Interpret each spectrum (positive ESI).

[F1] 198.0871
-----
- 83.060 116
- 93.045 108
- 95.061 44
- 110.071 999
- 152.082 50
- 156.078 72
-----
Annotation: [M+H]+, C8H11N3O3, CC(=O)NC(Cc1c[nH]cn1)C(=O)O, N-Acetylhistidine [level 2]. Class: Carboxylic acids and derivatives. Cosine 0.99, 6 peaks. Retention 14 s.
Fragment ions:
152.082: C7H10N3O+ (CH2O2 lost)
110.071: C5H8N3+ histidine immonium
95.061: C5H7N2+
93.045: C5H5N2+
83.060: C4H7N2+ (*Cc1c[nH]cn1)

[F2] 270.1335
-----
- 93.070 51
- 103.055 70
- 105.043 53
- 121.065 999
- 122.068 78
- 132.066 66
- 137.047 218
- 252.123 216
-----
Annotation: Likely formula C13H19NO5 ([M+H]+, ion C13H20NO5+). Class: Phenols. Retention 28 s.
Fragment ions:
252.123: C13H18NO4+ (H2O lost)
137.047: C7H7NO2+•
132.066: C5H10NO3+
121.065: C8H9O+
93.070: C7H9+

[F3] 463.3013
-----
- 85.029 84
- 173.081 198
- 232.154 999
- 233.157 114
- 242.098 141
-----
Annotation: Ion formula C22H43N2O8+; adduct and structure open. Retention 38 s.
Fragment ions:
232.154: C11H22NO4+
173.081: C8H13O4+
85.029: C4H5O2+

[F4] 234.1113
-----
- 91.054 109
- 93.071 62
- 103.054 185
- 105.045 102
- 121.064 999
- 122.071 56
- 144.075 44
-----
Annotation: Ion formula C13H16NO3+; adduct and structure open. Retention 170 s.
Fragment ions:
121.064: C8H9O+
103.054: C8H7+
91.054: C7H7+

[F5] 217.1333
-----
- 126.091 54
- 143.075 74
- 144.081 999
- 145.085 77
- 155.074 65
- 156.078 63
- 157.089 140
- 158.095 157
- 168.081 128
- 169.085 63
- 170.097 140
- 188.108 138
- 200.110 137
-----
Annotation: Likely formula C13H16N2O ([M+H]+, ion C13H17N2O+). Retention 183 s.
Possible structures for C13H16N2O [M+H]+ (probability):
1-(2,3,4,9-tetrahydro-1H-pyrido[3,4-b]indol-1-yl)ethanol, CC(O)C1NCCc2c1[nH]c1ccccc21, p=31%
2-(2,3,4,9-tetrahydro-1H-pyrido[3,4-b]indol-1-yl)ethanol, OCCC1NCCc2c1[nH]c1ccccc21, p=11%
2-(1,3,4,9-tetrahydropyrano[3,4-b]indol-1-yl)ethanamine, NCCC1OCCc2c1[nH]c1ccccc21, p=4%
none of these, p=54%
Fragment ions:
170.097: C12H12N+ (CH5NO lost)
168.081: C12H10N+ (CH7NO lost)
157.089: C11H11N+•
144.081: C10H10N+ (C3H7NO lost)
126.091: C7H12NO+ (C6H5N lost)

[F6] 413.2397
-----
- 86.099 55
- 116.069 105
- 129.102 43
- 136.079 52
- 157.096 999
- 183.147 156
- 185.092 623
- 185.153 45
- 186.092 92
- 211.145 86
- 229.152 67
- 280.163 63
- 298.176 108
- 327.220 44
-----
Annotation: Likely formula C19H32N4O6 ([M+H]+, ion C19H33N4O6+). Class: Polypeptides. Retention 193 s.
Possible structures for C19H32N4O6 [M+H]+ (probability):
CC(C)CC(NC(=O)C1CCCN1C(=O)C(N)CO)C(=O)N1CCCC1C(=O)O (in silico), p=8%
CCC(C)C(NC(=O)C1CCCN1C(=O)C(N)CO)C(=O)N1CCCC1C(=O)O (in silico), p=8%
none of these, p=84%
Fragment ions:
298.176: C14H24N3O4+
211.145: C11H19N2O2+
186.092: C12H12NO+
185.092: C8H13N2O3+
157.096: C7H13N2O2+
129.102: C6H13N2O+

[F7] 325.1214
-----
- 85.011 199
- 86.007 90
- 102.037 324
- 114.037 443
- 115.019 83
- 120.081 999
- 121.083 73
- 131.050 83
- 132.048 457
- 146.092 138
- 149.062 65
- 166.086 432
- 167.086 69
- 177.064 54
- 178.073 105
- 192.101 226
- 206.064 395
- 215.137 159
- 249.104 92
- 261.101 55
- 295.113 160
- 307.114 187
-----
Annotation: Likely formula C15H20N2O4S ([M+H]+, ion C15H21N2O4S+). Class: Carboxylic acids and derivatives. Retention 209 s.
Fragment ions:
206.064: C11H12NOS+
192.101: C11H14NO2+
178.073: C9H10N2O2+•
166.086: C9H12NO2+
149.062: C6H13O2S+
132.048: C5H10NOS+
120.081: C8H10N+
114.037: C5H8NS+
102.037: C4H8NS+
85.011: C4H5S+

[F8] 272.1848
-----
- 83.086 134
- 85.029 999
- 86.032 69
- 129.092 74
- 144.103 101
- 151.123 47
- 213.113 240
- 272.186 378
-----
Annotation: Level 3: CAR 7:1 | C14H25NO4 | [M+H]+. Retention 210 s.
Fragment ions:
272.186: C14H26NO4+ precursor
213.113: C11H17O4+ (C3H9N lost)
85.029: C4H5O2+
83.086: C6H11+

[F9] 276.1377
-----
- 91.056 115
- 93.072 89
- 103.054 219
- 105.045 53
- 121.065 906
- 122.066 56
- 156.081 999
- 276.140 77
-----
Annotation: Likely formula C19H18NO ([M]+, ion C19H18NO+). Class: Pyridines and derivatives. Retention 225 s.
Fragment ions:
276.140: C19H18NO+ precursor
156.081: C11H10N+
121.065: C8H9O+
103.054: C8H7+

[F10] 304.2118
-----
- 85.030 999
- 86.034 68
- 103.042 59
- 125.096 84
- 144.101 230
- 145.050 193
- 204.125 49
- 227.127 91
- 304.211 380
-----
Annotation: [M+H]+ of CAR 8:0;O, C15H29NO5 (rule-based lipid annotation). Only the carbons, unsaturation and extra oxygens of the chain are known. Retention 228 s.
Fragment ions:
304.211: C15H30NO5+ precursor
227.127: C12H19O4+ (C3H11NO lost)
145.050: C6H9O4+
144.101: C7H14NO2+
125.096: C8H13O+

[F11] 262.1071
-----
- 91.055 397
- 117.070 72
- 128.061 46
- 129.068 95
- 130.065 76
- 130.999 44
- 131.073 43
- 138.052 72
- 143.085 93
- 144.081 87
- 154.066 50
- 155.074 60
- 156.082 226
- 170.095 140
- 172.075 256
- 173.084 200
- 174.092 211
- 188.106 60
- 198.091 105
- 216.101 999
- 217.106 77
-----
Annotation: Likely formula C14H15NO4 ([M+H]+, ion C14H16NO4+). Retention 256 s.
Fragment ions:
216.101: C13H14NO2+ (CH2O2 lost)
198.091: C13H12NO+ (CH2O2 + H2O lost)
174.092: C11H12NO+ (C3H4O3 lost)
173.084: C11H11NO+•
172.075: C11H10NO+ (C3H6O3 lost)
156.082: C11H10N+
154.066: C11H8N+
144.081: C10H10N+
143.085: C11H11+
130.065: C9H8N+
117.070: C9H9+
91.055: C7H7+

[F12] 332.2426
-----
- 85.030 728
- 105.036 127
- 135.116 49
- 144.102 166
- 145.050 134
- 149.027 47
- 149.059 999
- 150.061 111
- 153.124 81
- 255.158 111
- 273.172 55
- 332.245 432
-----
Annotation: Lipid: CAR 10:0;O (C17H33NO5, [M+H]+). Retention 281 s.
Fragment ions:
332.245: C17H34NO5+ precursor
149.059: C9H9O2+
145.050: C6H9O4+
144.102: C7H14NO2+

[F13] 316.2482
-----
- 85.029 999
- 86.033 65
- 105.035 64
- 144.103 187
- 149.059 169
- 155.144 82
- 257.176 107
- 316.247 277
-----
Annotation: CAR 10:0, C17H33NO4, [M+H]+; acylcarnitine by its class-specific fragments. Retention 326 s.
Fragment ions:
316.247: C17H34NO4+ precursor
257.176: C14H25O4+ (C3H9N lost)
155.144: C10H19O+
149.059: C9H9O2+
144.103: C7H14NO2+
85.029: C4H5O2+

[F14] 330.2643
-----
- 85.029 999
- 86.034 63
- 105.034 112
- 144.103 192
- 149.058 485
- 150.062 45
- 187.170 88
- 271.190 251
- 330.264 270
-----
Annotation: Lipid: CAR 11:0 (C18H35NO4, [M+H]+). The spectrum gives chain length, not branching or attachment site. Retention 338 s.
Fragment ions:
330.264: C18H36NO4+ precursor
271.190: C15H27O4+ (C3H9N lost)
187.170: C11H23O2+
144.103: C7H14NO2+
105.034: C7H5O+
85.029: C4H5O2+

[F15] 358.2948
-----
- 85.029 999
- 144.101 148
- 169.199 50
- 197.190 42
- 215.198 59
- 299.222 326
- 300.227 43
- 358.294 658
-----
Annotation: acylcarnitine; CAR 13:0; C20H39NO4; [M+H]+. Retention 378 s.
Fragment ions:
358.294: C20H40NO4+ precursor
299.222: C17H31O4+ (C3H9N lost)
197.190: C13H25O+
144.101: C7H14NO2+
85.029: C4H5O2+

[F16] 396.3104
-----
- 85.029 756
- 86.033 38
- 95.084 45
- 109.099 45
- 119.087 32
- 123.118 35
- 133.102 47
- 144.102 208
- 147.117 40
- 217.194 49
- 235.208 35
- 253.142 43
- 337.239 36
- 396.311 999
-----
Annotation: Level 3: CAR 16:2 | C23H41NO4 | [M+H]+. Retention 396 s.
Fragment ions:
396.311: C23H42NO4+ precursor
337.239: C20H33O4+ (C3H9N lost)
253.142: C14H21O4+
147.117: C11H15+
144.102: C7H14NO2+
123.118: C9H15+
119.087: C9H11+

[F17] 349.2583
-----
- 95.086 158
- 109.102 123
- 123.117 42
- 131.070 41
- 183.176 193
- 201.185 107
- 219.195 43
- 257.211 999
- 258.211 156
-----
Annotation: Likely formula C18H36O6 ([M+H]+, ion C18H37O6+). Class: Glycerolipids. Retention 399 s.
Possible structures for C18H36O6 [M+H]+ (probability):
[3-(2,3-dihydroxypropoxy)-2-hydroxypropyl] dodecanoate, CCCCCCCCCCCC(=O)OCC(O)COCC(O)CO, p=31%
[2-(2,3-dihydroxypropoxy)-3-hydroxypropyl] dodecanoate, CCCCCCCCCCCC(=O)OCC(CO)OCC(O)CO, p=4%
none of these, p=65%
Fragment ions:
257.211: C15H29O3+ (C3H8O3 lost)
219.195: C12H27O3+
201.185: C12H25O2+
131.070: C6H11O3+
123.117: C9H15+
109.102: C8H13+
95.086: C7H11+

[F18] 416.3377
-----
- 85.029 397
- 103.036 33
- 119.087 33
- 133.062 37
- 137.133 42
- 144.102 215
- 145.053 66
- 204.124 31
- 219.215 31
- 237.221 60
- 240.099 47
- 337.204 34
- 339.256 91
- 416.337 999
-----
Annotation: CAR 16:0;O, C23H45NO5, [M+H]+; acylcarnitine by its class-specific fragments. Retention 402 s.
Fragment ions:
416.337: C23H46NO5+ precursor
237.221: C16H29O+
204.124: C9H18NO4+
144.102: C7H14NO2+
85.029: C4H5O2+

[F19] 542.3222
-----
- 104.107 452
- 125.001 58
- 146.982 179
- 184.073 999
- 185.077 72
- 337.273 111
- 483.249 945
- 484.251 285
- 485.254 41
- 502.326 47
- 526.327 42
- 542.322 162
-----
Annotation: Ion formula C26H50NNaO7P+; adduct and structure open. Class: Glycerophospholipids. Retention 408 s.
Fragment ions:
542.322: C26H50NNaO7P+ precursor
483.249: C23H41NaO7P+ (C3H9N lost)
146.982: C2H5NaO4P+
104.107: C5H14NO+

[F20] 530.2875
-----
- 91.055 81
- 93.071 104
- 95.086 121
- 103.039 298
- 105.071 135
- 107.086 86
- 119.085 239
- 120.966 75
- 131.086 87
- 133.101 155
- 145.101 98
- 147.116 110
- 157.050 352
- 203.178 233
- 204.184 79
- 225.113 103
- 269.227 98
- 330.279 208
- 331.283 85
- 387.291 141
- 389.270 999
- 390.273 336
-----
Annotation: Ion formula C26H45NO8P+; adduct and structure open. Class: Glycerophospholipids. Retention 420 s.
Fragment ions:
389.270: C24H37O4+
387.291: C25H39O3+
330.279: C22H36NO+
269.227: C20H29+
225.113: C12H17O4+
203.178: C15H23+
157.050: C7H9O4+
145.101: C11H13+
133.101: C10H13+
131.086: C10H11+
119.085: C9H11+
107.086: C8H11+
103.039: C4H7O3+
95.086: C7H11+
91.055: C7H7+

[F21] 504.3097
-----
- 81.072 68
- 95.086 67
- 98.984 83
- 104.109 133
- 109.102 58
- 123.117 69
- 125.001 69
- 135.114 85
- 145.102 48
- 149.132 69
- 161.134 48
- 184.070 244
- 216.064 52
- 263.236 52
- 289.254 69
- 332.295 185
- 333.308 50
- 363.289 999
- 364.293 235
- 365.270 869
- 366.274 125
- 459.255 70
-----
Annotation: Ion formula C25H47NO7P+; adduct and structure open. Class: Glycerophospholipids. Retention 420 s.
Fragment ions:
365.270: C22H37O4+
363.289: C23H39O3+
332.295: C22H38NO+
289.254: C20H33O+
263.236: C18H31O+
216.064: C5H15NO6P+
149.132: C11H17+
145.102: C11H13+
125.001: C2H6O4P+
123.117: C9H15+
98.984: H4O4P+
95.086: C7H11+

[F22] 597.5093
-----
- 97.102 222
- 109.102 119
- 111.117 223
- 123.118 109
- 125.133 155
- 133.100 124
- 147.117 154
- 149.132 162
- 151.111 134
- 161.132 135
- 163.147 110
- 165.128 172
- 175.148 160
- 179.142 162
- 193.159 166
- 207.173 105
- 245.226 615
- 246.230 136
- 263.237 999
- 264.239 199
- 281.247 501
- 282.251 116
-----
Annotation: Ion formula C36H69O6+; adduct and structure open. Class: Fatty Acyls. Retention 438 s.
Fragment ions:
281.247: C18H33O2+
263.237: C18H31O+
245.226: C18H29+
207.173: C14H23O+
193.159: C13H21O+
179.142: C12H19O+
175.148: C13H19+
165.128: C11H17O+
163.147: C12H19+
161.132: C12H17+
151.111: C10H15O+
149.132: C11H17+
147.117: C11H15+
125.133: C9H17+
123.118: C9H15+
111.117: C8H15+
109.102: C8H13+
97.102: C7H13+

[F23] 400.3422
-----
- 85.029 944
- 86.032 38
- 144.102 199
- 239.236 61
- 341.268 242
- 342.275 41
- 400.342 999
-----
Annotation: Ion formula C23H46NO4+; adduct and structure open. Class: Fatty Acyls. Retention 444 s.
Fragment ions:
400.342: C23H46NO4+ precursor
341.268: C20H37O4+ (C3H9N lost)
239.236: C16H31O+
144.102: C7H14NO2+
85.029: C4H5O2+

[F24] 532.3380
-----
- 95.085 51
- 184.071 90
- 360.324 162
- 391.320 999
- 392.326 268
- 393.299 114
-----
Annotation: Ion formula C27H51NO7P+; adduct and structure open. Class: Glycerophospholipids. Retention 451 s.
Fragment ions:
393.299: C24H41O4+
391.320: C25H43O3+
95.085: C7H11+

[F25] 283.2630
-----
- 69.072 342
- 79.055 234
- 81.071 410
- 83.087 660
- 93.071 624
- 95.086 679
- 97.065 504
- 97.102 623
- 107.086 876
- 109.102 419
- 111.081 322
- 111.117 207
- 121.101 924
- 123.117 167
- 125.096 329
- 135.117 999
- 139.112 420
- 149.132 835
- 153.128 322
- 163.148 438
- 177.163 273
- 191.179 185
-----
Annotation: Ion formula C18H35O2+; adduct and structure open. Class: Fatty Acyls. Retention 460 s.
Fragment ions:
153.128: C10H17O+
149.132: C11H17+
139.112: C9H15O+
135.117: C10H15+
125.096: C8H13O+
123.117: C9H15+
121.101: C9H13+
111.117: C8H15+
111.081: C7H11O+
109.102: C8H13+
107.086: C8H11+
97.102: C7H13+
97.065: C6H9O+
95.086: C7H11+
93.071: C7H9+
81.071: C6H9+

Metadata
Source given for the study: food metagenome
Instrument: maXis
Sample: extract: ethanol-water (19:1); setting: solid material, frozen; method: C18 reverse phase UHPLC, ESI positive, Bruker maXis impact HD; material: Veal_NS_raw
Title: GFOP - Food - Beverage - Data set 1
Keywords: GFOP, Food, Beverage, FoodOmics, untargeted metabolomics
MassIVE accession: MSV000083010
